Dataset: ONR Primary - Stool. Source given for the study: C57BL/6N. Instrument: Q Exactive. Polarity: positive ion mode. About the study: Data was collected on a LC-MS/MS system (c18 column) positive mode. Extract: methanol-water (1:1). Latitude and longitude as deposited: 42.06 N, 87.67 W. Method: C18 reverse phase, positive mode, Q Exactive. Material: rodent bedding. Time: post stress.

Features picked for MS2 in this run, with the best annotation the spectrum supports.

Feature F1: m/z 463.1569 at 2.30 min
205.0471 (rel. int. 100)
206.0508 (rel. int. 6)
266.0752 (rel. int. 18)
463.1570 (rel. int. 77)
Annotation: Likely formula C21H28O10 ([M+Na]+, ion C21H28NaO10+).
Structure candidates for C21H28O10 [M+Na]+, most likely first: COc1cc(C(O)C(CO)Oc2c(OC)cc(C(O)C(O)CO)cc2OC)ccc1O (39%); other (61%)
Fragment ions: m/z 205.0471 C9H10NaO4+; m/z 266.0752 C11H15NaO6+•; m/z 463.1570 precursor

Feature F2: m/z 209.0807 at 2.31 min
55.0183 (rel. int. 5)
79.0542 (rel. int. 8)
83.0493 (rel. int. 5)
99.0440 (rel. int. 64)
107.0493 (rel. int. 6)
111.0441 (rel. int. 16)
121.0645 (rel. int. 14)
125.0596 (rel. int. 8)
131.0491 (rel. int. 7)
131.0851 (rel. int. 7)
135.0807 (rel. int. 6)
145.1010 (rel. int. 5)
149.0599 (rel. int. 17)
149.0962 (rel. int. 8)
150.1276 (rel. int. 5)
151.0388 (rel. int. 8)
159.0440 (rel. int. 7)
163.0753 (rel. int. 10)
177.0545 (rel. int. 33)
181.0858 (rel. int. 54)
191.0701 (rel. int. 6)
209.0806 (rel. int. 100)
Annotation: Composition C11H13O4+; not identified further.
Fragment ions: m/z 55.0183 C3H3O+; m/z 79.0542 C6H7+; m/z 83.0493 C5H7O+; m/z 99.0440 C5H7O2+; m/z 107.0493 C7H7O+; m/z 111.0441 C6H7O2+; m/z 121.0645 C8H9O+; m/z 125.0596 C7H9O2+; m/z 131.0491 C9H7O+; m/z 131.0851 C10H11+; m/z 135.0807 C9H11O+; m/z 149.0599 C9H9O2+; m/z 151.0388 C8H7O3+; m/z 159.0440 C10H7O2+; m/z 163.0753 C10H11O2+; m/z 177.0545 C10H9O3+; m/z 181.0858 C10H13O3+; m/z 191.0701 C11H11O3+; m/z 209.0806 precursor

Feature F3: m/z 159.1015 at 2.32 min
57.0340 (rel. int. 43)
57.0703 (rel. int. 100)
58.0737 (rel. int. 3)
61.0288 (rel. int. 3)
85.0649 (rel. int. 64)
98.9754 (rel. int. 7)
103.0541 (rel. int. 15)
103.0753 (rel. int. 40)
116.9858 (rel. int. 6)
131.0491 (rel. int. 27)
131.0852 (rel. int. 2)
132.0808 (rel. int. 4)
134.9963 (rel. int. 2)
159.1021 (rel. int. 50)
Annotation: Composition C8H15O3+; not identified further.
Structure candidates, most likely first: 3-oxopropyl 3-methylbutanoate, CC(C)CC(=O)OCCC=O as [M+H]+ (7%); pentanoic acid 2,3-dihydroxy-propyl ester, CCCCC(=O)OCC(O)CO as [M+H-H2O]+ (4%); 1,3-dihydroxypropan-2-yl 3-methylbutanoate, CC(C)CC(=O)OC(CO)CO as [M+H-H2O]+ (3%); other (86%)
Fragment ions: m/z 57.0340 C3H5O+; m/z 57.0703 C4H9+; m/z 85.0649 C5H9O+; m/z 103.0753 C5H11O2+; m/z 159.1021 precursor

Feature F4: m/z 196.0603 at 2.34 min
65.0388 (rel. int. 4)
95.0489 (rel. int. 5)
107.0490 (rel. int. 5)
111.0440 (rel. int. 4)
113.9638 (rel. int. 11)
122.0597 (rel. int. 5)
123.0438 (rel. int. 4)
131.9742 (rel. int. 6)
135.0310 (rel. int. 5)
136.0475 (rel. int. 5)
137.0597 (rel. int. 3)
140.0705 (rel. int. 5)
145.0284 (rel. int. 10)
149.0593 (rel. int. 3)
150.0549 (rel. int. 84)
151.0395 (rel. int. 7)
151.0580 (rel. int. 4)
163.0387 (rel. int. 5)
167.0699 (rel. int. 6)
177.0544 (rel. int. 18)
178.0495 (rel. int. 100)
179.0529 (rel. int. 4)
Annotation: Likely formula C9H9NO4 ([M+H]+, ion C9H10NO4+).
Structure candidates for C9H9NO4 [M+H]+, most likely first: 2-Hydroxy-7-methoxy-2H-1,4-benzoxazin-3(4H)-one, COc1ccc2c(c1)OC(O)C(=O)N2 (33%); other (67%)
Fragment ions: m/z 65.0388 C5H5+; m/z 95.0489 C6H7O+; m/z 107.0490 C7H7O+; m/z 111.0440 C6H7O2+; m/z 122.0597 C7H8NO+; m/z 123.0438 C7H7O2+; m/z 140.0705 C7H10NO2+; m/z 150.0549 C8H8NO2+; m/z 151.0395 C8H7O3+; m/z 178.0495 C9H8NO3+

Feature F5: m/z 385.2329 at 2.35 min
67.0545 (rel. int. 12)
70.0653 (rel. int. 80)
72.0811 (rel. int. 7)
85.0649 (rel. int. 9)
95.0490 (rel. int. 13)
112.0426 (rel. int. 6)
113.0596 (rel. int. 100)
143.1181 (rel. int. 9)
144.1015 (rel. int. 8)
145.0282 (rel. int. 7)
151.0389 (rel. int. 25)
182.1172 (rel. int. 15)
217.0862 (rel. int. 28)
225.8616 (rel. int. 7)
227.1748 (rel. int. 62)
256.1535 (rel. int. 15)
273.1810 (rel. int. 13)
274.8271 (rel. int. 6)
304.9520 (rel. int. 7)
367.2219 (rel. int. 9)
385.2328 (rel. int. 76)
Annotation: Composition C19H33N2O6+; not identified further. Likely class: Carboxylic acids and derivatives.
Fragment ions: m/z 67.0545 C5H7+; m/z 70.0653 C4H8N+; m/z 72.0811 C4H10N+; m/z 85.0649 C5H9O+; m/z 95.0490 C6H7O+; m/z 113.0596 C6H9O2+; m/z 143.1181 C7H15N2O+; m/z 144.1015 C7H14NO2+; m/z 145.0282 C9H5O2+; m/z 151.0389 C8H7O3+; m/z 182.1172 C10H16NO2+; m/z 227.1748 C12H23N2O2+; m/z 256.1535 C13H22NO4+; m/z 273.1810 C13H25N2O4+; m/z 367.2219 C19H31N2O5+; m/z 385.2328 precursor

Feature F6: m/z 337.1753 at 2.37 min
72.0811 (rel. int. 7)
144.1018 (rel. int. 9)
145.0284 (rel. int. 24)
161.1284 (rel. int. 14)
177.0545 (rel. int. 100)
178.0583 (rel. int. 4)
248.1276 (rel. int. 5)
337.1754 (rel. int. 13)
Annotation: Level 3: related to the [M+H]+ ion of Diferuloyl putrescine, COc1cc(C=CC(=O)NCCCCNC(=O)C=Cc2ccc(O)c(OC)c2)ccc1O, with -C7H4O (-104.0262 Da). That gives C17H24N2O5 ([M+H]+). The link is tentative.
Fragment ions: m/z 144.1018 C7H14NO2+; m/z 145.0284 C9H5O2+; m/z 161.1284 C7H17N2O2+; m/z 177.0545 C10H9O3+; m/z 248.1276 C14H18NO3+; m/z 337.1754 precursor

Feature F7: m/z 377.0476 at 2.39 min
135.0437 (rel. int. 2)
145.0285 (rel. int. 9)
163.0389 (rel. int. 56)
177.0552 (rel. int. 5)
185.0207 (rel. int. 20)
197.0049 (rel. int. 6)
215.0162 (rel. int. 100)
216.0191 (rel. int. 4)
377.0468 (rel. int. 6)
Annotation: Likely formula C15H14O10 ([M+Na]+, ion C15H14NaO10+).
Structure candidates for C15H14O10 [M+Na]+, most likely first: 2-caffeoylisocitric acid, O=C(O)CC(C(=O)O)C(OC(=O)C=Cc1ccc(O)c(O)c1)C(=O)O (13%); O=C(C=Cc1ccc(O)c(O)c1)OC1C(O)C(=O)OC1C(O)C(=O)O (7%); other (80%)
Fragment ions: m/z 145.0285 C9H5O2+; m/z 163.0389 C9H7O3+; m/z 177.0552 C10H9O3+; m/z 185.0207 C9H6NaO3+; m/z 197.0049 C6H6NaO6+; m/z 215.0162 C6H8NaO7+; m/z 377.0468 precursor

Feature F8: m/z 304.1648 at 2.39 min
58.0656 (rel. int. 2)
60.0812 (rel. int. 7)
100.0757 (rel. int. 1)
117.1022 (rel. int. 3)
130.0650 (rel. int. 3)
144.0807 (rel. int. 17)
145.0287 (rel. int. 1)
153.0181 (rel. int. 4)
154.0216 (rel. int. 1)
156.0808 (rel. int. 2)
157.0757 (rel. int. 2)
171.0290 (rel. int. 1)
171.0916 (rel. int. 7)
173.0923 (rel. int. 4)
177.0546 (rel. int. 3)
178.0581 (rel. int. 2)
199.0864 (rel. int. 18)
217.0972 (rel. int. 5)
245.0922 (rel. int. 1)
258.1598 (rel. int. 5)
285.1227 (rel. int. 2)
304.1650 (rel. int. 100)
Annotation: Composition C16H22N3O3+; not identified further.
Structure candidates for C16H22N3O3 [M]+, most likely first: C[N+](C)(C)CC(=O)NC(Cc1c[nH]c2ccccc12)C(=O)O (in silico) (22%); other (78%)
Fragment ions: m/z 58.0656 C3H8N+; m/z 60.0812 C3H10N+; m/z 100.0757 C5H10NO+; m/z 117.1022 C5H13N2O+; m/z 130.0650 C9H8N+; m/z 144.0807 C10H10N+; m/z 145.0287 C9H5O2+; m/z 156.0808 C11H10N+; m/z 157.0757 C10H9N2+; m/z 171.0916 C11H11N2+; m/z 173.0923 C7H13N2O3+; m/z 177.0546 C10H9O3+; m/z 199.0864 C12H11N2O+; m/z 217.0972 C12H13N2O2+; m/z 245.0922 C13H13N2O3+; m/z 258.1598 C15H20N3O+; m/z 304.1650 precursor

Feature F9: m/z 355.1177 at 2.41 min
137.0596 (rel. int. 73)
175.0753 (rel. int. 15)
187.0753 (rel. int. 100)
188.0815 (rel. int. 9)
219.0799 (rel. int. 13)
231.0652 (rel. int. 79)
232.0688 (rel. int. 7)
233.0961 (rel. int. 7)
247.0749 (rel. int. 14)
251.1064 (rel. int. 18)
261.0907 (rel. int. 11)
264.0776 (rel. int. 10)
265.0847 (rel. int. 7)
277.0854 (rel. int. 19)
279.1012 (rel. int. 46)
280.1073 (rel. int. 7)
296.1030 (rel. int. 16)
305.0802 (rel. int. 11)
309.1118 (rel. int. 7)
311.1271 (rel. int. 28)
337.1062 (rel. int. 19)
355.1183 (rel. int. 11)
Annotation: Composition C20H19O6+; not identified further.
Fragment ions: m/z 137.0596 C8H9O2+; m/z 175.0753 C11H11O2+; m/z 187.0753 C12H11O2+; m/z 219.0799 C16H11O+; m/z 231.0652 C13H11O4+; m/z 233.0961 C17H13O+; m/z 247.0749 C17H11O2+; m/z 251.1064 C17H15O2+; m/z 261.0907 C18H13O2+; m/z 277.0854 C18H13O3+; m/z 279.1012 C18H15O3+; m/z 305.0802 C19H13O4+; m/z 309.1118 C19H17O4+; m/z 311.1271 C19H19O4+; m/z 337.1062 C20H17O5+; m/z 355.1183 precursor

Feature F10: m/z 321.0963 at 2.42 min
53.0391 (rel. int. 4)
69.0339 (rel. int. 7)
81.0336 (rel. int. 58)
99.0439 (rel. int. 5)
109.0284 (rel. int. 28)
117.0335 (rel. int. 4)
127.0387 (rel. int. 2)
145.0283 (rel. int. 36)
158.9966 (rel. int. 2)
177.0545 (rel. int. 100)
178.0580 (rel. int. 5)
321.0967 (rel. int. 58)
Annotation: Composition C16H17O7+; not identified further. Likely class: Cinnamic acids and derivatives.
Fragment ions: m/z 69.0339 C4H5O+; m/z 81.0336 C5H5O+; m/z 99.0439 C5H7O2+; m/z 109.0284 C6H5O2+; m/z 117.0335 C8H5O+; m/z 145.0283 C9H5O2+; m/z 177.0545 C10H9O3+; m/z 321.0967 precursor

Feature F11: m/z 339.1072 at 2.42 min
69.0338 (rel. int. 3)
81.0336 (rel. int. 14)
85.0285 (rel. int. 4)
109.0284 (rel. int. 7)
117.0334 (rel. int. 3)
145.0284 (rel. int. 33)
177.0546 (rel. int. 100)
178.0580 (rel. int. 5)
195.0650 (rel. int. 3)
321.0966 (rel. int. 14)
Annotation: Composition C16H19O8+; not identified further. Likely class: Cinnamic acids and derivatives.
Fragment ions: m/z 81.0336 C5H5O+; m/z 85.0285 C4H5O2+; m/z 109.0284 C6H5O2+; m/z 145.0284 C9H5O2+; m/z 177.0546 C10H9O3+; m/z 321.0966 C16H17O7+

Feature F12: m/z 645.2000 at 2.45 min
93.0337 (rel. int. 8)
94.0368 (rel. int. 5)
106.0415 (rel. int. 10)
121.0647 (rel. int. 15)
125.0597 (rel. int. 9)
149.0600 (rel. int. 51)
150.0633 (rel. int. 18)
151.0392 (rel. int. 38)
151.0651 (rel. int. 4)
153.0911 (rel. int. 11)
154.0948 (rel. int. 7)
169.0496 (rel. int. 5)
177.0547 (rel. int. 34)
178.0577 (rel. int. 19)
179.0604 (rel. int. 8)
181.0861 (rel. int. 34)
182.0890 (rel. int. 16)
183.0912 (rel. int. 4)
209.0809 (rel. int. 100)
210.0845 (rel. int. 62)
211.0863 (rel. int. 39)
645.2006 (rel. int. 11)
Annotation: Composition C28H37O17+; not identified further. Likely class: Tannins. Another ion of the same compound would help confirm this.
Fragment ions: m/z 93.0337 C6H5O+; m/z 106.0415 C7H6O+•; m/z 121.0647 C8H9O+; m/z 125.0597 C7H9O2+; m/z 149.0600 C9H9O2+; m/z 151.0392 C8H7O3+; m/z 153.0911 C9H13O2+; m/z 169.0496 C8H9O4+; m/z 177.0547 C10H9O3+; m/z 181.0861 C10H13O3+; m/z 209.0809 C11H13O4+; m/z 645.2006 precursor

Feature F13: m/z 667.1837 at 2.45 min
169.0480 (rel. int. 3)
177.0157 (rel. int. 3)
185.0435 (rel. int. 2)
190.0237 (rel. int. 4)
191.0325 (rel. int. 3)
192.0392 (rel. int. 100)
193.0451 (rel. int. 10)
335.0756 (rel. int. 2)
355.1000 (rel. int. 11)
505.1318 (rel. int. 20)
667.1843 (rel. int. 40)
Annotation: Likely formula C28H36O17 ([M+Na]+, ion C28H36NaO17+). Likely class: Tannins.
Fragment ions: m/z 192.0392 C8H9NaO4+•; m/z 355.1000 C14H20NaO9+; m/z 505.1318 C22H26NaO12+; m/z 667.1843 precursor

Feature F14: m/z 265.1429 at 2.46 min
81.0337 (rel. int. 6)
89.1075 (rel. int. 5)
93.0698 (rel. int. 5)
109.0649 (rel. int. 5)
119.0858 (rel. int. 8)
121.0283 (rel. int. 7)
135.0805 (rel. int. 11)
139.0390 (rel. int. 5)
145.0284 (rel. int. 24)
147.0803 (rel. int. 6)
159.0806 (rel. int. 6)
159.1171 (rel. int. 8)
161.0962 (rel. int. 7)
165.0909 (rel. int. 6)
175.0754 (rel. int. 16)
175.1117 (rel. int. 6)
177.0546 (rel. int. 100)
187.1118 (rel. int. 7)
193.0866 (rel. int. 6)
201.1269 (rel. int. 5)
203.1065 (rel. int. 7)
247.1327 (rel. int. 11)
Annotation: Composition C15H21O4+; not identified further.
Fragment ions: m/z 81.0337 C5H5O+; m/z 93.0698 C7H9+; m/z 109.0649 C7H9O+; m/z 119.0858 C9H11+; m/z 121.0283 C7H5O2+; m/z 135.0805 C9H11O+; m/z 139.0390 C7H7O3+; m/z 145.0284 C9H5O2+; m/z 147.0803 C10H11O+; m/z 159.0806 C11H11O+; m/z 159.1171 C12H15+; m/z 161.0962 C11H13O+; m/z 165.0909 C10H13O2+; m/z 175.0754 C11H11O2+; m/z 175.1117 C12H15O+; m/z 177.0546 C10H9O3+; m/z 187.1118 C13H15O+; m/z 193.0866 C11H13O3+; m/z 201.1269 C14H17O+; m/z 203.1065 C13H15O2+; m/z 247.1327 C15H19O3+

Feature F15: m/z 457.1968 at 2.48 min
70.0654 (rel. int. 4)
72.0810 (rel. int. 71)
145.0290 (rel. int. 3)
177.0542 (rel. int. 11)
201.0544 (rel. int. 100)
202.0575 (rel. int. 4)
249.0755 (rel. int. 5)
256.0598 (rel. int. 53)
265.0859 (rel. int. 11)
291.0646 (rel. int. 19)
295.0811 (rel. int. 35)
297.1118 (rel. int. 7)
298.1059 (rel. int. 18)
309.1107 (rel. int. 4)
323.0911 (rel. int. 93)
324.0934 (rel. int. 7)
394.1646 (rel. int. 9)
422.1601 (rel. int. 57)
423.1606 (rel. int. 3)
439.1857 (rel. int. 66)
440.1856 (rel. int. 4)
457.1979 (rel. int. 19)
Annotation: Likely formula C24H28N2O7 ([M+H]+, ion C24H29N2O7+).
Structure candidates for C24H28N2O7 [M+H]+, most likely first: COc1cc(C2c3cc(O)c(OC)cc3C=C(C(=O)O)C2C(=O)NCCCCN)ccc1O (in silico) (15%); other (85%)
Fragment ions: m/z 72.0810 C4H10N+; m/z 177.0542 C10H9O3+; m/z 201.0544 C12H9O3+; m/z 249.0755 C13H13O5+; m/z 256.0598 C14H10NO4+; m/z 265.0859 C17H13O3+; m/z 295.0811 C14H15O7+; m/z 297.1118 C18H17O4+; m/z 323.0911 C19H15O5+; m/z 394.1646 C23H24NO5+; m/z 422.1601 C24H24NO6+; m/z 439.1857 C24H27N2O6+; m/z 457.1979 precursor

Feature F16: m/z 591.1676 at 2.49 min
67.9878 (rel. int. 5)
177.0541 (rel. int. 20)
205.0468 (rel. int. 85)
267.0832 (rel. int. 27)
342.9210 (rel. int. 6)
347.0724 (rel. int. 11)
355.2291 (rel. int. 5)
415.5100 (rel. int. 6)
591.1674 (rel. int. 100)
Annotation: Likely formula C26H32O14 ([M+Na]+, ion C26H32NaO14+).
Fragment ions: m/z 177.0541 C10H9O3+; m/z 205.0468 C9H10NaO4+; m/z 267.0832 C11H16NaO6+; m/z 347.0724 C15H16NaO8+; m/z 591.1674 precursor

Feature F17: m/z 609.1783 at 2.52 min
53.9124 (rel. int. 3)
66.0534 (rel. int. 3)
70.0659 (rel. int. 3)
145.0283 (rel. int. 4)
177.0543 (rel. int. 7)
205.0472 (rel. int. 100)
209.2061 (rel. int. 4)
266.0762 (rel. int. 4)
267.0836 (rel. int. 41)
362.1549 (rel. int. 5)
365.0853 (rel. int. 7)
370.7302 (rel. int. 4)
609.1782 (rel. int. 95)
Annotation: Likely formula C26H34O15 ([M+Na]+, ion C26H34NaO15+). Likely class: Tannins.
Structure candidates for C26H34O15 [M+Na]+, most likely first: COc1cc(C(=O)OCC2OC(OC(CO)C(O)c3cc(OC)c(O)c(OC)c3)C(O)C(O)C2O)cc(OC)c1O (22%); COc1cc(C(=O)OCC2OC(Oc3c(OC)cc(C(O)C(O)CO)cc3OC)C(O)C(O)C2O)cc(OC)c1O (in silico) (15%); other (63%)
Fragment ions: m/z 145.0283 C9H5O2+; m/z 177.0543 C10H9O3+; m/z 205.0472 C9H10NaO4+; m/z 267.0836 C11H16NaO6+; m/z 609.1782 precursor

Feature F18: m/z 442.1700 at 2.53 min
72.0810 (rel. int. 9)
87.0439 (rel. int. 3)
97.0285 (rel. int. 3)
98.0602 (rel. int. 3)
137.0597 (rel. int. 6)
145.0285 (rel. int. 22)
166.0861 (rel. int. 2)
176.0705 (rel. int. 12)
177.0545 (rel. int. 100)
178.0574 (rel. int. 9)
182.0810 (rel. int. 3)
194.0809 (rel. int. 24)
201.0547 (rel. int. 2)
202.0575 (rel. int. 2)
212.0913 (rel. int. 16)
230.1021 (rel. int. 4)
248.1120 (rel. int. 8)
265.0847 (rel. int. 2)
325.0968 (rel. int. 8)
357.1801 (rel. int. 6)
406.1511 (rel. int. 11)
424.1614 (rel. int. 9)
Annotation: Likely formula C20H27NO10 ([M+H]+, ion C20H28NO10+).
Fragment ions: m/z 72.0810 C4H10N+; m/z 137.0597 C8H9O2+; m/z 145.0285 C9H5O2+; m/z 176.0705 C10H10NO2+; m/z 177.0545 C10H9O3+; m/z 194.0809 C10H12NO3+; m/z 212.0913 C10H14NO4+; m/z 248.1120 C10H18NO6+; m/z 424.1614 C20H26NO9+

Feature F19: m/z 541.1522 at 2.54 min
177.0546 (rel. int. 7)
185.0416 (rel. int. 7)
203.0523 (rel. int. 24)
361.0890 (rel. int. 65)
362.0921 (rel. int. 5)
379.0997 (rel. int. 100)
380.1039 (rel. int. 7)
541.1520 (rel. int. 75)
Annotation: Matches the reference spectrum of Sibiricose A5. Formula C22H30O14, ion [M+Na]+, structure COc1cc(C=CC(=O)OC2C(O)C(CO)OC2(CO)OC2OC(CO)C(O)C(O)C2O)ccc1O. Stereochemistry is not determined.
Fragment ions: m/z 177.0546 C10H9O3+; m/z 203.0523 C6H12NaO6+; m/z 361.0890 C16H18NaO8+; m/z 379.0997 C16H20NaO9+; m/z 541.1520 precursor

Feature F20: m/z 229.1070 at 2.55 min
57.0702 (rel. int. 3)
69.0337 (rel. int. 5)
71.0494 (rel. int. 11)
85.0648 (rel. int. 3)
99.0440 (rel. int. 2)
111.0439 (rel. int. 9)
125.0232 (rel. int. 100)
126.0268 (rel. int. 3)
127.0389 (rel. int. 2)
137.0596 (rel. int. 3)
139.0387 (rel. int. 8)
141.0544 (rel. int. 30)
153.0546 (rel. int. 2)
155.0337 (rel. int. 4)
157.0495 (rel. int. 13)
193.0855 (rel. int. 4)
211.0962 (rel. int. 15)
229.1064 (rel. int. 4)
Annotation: Neutral formula C11H16O5 ([M+H]+); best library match LL-P880gamma, SMILES C(CC)C(O)C(O)c1cc(OC)cc(=O)o1. Class: Organoheterocyclic compounds > Pyrans.
Fragment ions: m/z 57.0702 C4H9+; m/z 69.0337 C4H5O+; m/z 71.0494 C4H7O+; m/z 85.0648 C5H9O+; m/z 99.0440 C5H7O2+; m/z 111.0439 C6H7O2+; m/z 125.0232 C6H5O3+ from *c1cc(OC)cc(=O)o1; m/z 127.0389 C6H7O3+ from *c1cc(OC)cc(=O)o1; m/z 137.0596 C8H9O2+; m/z 139.0387 C7H7O3+; m/z 141.0544 C7H9O3+; m/z 153.0546 C8H9O3+; m/z 155.0337 C7H7O4+ from *C(O)c1cc(OC)cc(=O)o1; m/z 157.0495 C7H9O4+ from *C(O)c1cc(OC)cc(=O)o1; m/z 193.0855 C11H13O3+; m/z 211.0962 C11H15O4+; m/z 229.1064 precursor

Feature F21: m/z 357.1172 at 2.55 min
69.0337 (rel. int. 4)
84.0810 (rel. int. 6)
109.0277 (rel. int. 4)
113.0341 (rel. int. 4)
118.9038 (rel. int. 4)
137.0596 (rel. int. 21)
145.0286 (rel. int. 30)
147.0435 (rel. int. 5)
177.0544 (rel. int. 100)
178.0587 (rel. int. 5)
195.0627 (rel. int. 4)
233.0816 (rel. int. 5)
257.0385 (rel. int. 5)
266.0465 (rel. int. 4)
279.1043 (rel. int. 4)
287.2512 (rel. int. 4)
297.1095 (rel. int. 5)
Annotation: Likely formula C16H20O9 ([M+H]+, ion C16H21O9+). Likely class: Cinnamic acids and derivatives.
Structure candidates for C16H20O9 [M+H]+, most likely first: Feruloyl Hexoside, COc1cc(C=CC(=O)OC2OC(CO)C(O)C(O)C2O)ccc1O (20%); HY-N2723, COc1cc(C=CC(=O)OCC2OC(O)C(O)C(O)C2O)ccc1O (8%); other (72%)
Fragment ions: m/z 69.0337 C4H5O+; m/z 137.0596 C8H9O2+; m/z 145.0286 C9H5O2+; m/z 147.0435 C9H7O2+; m/z 177.0544 C10H9O3+; m/z 233.0816 C13H13O4+

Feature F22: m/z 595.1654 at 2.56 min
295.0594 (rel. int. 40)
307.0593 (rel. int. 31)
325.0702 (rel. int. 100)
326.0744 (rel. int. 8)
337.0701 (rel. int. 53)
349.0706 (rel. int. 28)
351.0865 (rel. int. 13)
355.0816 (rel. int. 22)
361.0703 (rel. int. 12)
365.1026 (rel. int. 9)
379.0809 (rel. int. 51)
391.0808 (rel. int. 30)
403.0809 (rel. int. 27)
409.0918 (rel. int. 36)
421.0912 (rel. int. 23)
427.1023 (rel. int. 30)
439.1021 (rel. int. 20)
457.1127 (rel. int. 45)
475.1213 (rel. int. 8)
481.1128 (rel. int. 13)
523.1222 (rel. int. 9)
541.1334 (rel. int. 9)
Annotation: Neutral formula C27H30O15 ([M+H]+); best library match Vicenin 2, SMILES O=c1cc(-c2ccc(O)cc2)oc2c(C3OC(CO)C(O)C(O)C3O)c(O)c(C3OC(CO)C(O)C(O)C3O)c(O)c12. Alternative with the same formula: 5,7-dihydroxy-3-(4-hydroxyphenyl)-6,8-bis[3,4,5-trihydroxy-6-(hydroxymethyl)oxan-2-yl]chromen-4-one (O=c1c(-c2ccc(O)cc2)coc2c(C3OC(CO)C(O)C(O)C3O)c(O)c(C3OC(CO)C(O)C(O)C3O)c(O)c12). (Phenylpropanoids and polyketides / Flavonoids).
Fragment ions: m/z 295.0594 C17H11O5+; m/z 307.0593 C18H11O5+; m/z 325.0702 C18H13O6+; m/z 337.0701 C19H13O6+; m/z 351.0865 C20H15O6+; m/z 355.0816 C19H15O7+; m/z 365.1026 C21H17O6+; m/z 427.1023 C22H19O9+; m/z 457.1127 C23H21O10+; m/z 481.1128 C25H21O10+; m/z 523.1222 C27H23O11+; m/z 541.1334 C27H25O12+

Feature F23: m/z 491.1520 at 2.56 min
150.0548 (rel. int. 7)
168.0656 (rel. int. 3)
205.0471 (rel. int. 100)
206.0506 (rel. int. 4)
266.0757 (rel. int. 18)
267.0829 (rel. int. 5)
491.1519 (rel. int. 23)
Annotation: Likely formula C22H28O11 ([M+Na]+, ion C22H28NaO11+).
Structure candidates for C22H28O11 [M+Na]+, most likely first: COc1cc(C(=O)C(CO)Oc2c(OC)cc(C(O)C(O)CO)cc2OC)cc(OC)c1O (in silico) (19%); other (81%)
Fragment ions: m/z 205.0471 C9H10NaO4+; m/z 266.0757 C11H15NaO6+•; m/z 267.0829 C11H16NaO6+; m/z 491.1519 precursor

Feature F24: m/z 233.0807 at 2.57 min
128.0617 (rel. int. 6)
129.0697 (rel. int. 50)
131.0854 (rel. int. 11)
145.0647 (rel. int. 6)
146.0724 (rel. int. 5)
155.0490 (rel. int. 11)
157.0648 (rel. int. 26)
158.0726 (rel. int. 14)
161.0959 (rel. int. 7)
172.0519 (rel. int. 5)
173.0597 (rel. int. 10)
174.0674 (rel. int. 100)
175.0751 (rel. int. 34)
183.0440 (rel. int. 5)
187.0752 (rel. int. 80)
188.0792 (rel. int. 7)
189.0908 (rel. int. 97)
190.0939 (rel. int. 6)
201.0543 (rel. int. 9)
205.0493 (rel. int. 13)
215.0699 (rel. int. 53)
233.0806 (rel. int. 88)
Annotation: Composition C13H13O4+; not identified further.
Fragment ions: m/z 129.0697 C10H9+; m/z 131.0854 C10H11+; m/z 145.0647 C10H9O+; m/z 155.0490 C11H7O+; m/z 157.0648 C11H9O+; m/z 158.0726 C11H10O+•; m/z 161.0959 C11H13O+; m/z 173.0597 C11H9O2+; m/z 174.0674 C11H10O2+•; m/z 175.0751 C11H11O2+; m/z 183.0440 C12H7O2+; m/z 187.0752 C12H11O2+; m/z 189.0908 C12H13O2+; m/z 201.0543 C12H9O3+; m/z 205.0493 C11H9O4+; m/z 215.0699 C13H11O3+; m/z 233.0806 precursor

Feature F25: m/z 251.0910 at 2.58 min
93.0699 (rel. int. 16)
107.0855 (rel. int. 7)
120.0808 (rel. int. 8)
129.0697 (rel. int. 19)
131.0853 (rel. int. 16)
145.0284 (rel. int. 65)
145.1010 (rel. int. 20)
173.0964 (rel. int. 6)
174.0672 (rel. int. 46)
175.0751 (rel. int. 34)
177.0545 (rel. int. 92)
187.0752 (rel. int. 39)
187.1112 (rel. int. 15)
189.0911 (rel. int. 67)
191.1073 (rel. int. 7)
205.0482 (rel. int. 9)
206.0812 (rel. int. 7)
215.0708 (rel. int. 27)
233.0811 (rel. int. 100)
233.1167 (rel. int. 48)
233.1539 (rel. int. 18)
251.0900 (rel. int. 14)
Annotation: Likely formula C13H14O5 ([M+H]+, ion C13H15O5+).
Fragment ions: m/z 93.0699 C7H9+; m/z 107.0855 C8H11+; m/z 129.0697 C10H9+; m/z 131.0853 C10H11+; m/z 145.0284 C9H5O2+; m/z 145.1010 C11H13+; m/z 173.0964 C12H13O+; m/z 174.0672 C11H10O2+•; m/z 175.0751 C11H11O2+; m/z 177.0545 C10H9O3+; m/z 187.0752 C12H11O2+; m/z 189.0911 C12H13O2+; m/z 215.0708 C13H11O3+; m/z 233.0811 C13H13O4+; m/z 251.0900 precursor
